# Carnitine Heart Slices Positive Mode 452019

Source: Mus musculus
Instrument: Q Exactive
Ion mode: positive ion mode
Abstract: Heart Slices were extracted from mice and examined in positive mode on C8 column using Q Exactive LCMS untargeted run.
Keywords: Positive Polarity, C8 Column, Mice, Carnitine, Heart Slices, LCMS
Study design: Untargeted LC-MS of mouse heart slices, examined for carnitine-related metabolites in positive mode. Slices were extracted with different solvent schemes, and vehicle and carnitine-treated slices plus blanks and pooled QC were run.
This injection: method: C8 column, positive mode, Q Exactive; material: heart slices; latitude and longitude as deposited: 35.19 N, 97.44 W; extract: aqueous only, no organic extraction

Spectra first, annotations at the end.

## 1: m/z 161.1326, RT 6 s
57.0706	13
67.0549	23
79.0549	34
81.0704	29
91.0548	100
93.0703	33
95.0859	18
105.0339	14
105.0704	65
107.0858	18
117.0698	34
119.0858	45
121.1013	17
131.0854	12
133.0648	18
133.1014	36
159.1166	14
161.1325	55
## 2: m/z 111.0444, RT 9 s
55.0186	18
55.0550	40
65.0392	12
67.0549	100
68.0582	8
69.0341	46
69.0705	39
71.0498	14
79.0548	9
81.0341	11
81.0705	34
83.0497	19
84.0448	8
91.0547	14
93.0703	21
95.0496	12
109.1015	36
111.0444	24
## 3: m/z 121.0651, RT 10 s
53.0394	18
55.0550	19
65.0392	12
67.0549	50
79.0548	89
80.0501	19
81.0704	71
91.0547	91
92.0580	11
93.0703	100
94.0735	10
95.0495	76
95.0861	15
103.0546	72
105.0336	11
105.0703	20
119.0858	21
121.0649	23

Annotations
1 (161.1326): The ion is C12H17+.
Annotated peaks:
- 57.0706: C4H9+
- 67.0549: C5H7+ loss of C7H10
- 79.0549: C6H7+ loss of C6H10
- 81.0704: C6H9+ loss of C6H8
- 91.0548: C7H7+ loss of C5H10
- 93.0703: C7H9+ loss of C5H8
- 95.0859: C7H11+ loss of C5H6
- 105.0704: C8H9+ loss of C4H8
- 107.0858: C8H11+ loss of C4H6
- 117.0698: C9H9+ loss of C3H8
- 119.0858: C9H11+ loss of C3H6
- 121.1013: C9H13+ loss of C3H4
- 131.0854: C10H11+ loss of C2H6
- 133.1014: C10H13+ loss of C2H4
- 161.1325: precursor
2 (111.0444): The ion is C6H7O2+.
Annotated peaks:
- 55.0186: C3H3O+ loss of C3H4O
- 55.0550: C4H7+ loss of C2O2
- 65.0392: C5H5+ loss of CH2O2
- 67.0549: C5H7+ loss of CO2
- 69.0341: C4H5O+ loss of C2H2O
- 81.0341: C5H5O+ loss of CH2O
- 83.0497: C5H7O+ loss of CO
- 111.0444: precursor
3 (121.0651): The ion is C8H9O+. Likely class: Benzene and substituted derivatives.
Annotated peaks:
- 53.0394: C4H5+ loss of C4H4O
- 55.0550: C4H7+ loss of C4H2O
- 65.0392: C5H5+ loss of C3H4O
- 67.0549: C5H7+ loss of C3H2O
- 79.0548: C6H7+ loss of C2H2O
- 91.0547: C7H7+ loss of CH2O
- 93.0703: C7H9+ loss of CO
- 95.0495: C6H7O+ loss of C2H2
- 103.0546: C8H7+ loss of H2O
- 105.0336: C7H5O+ loss of CH4
- 121.0649: precursor
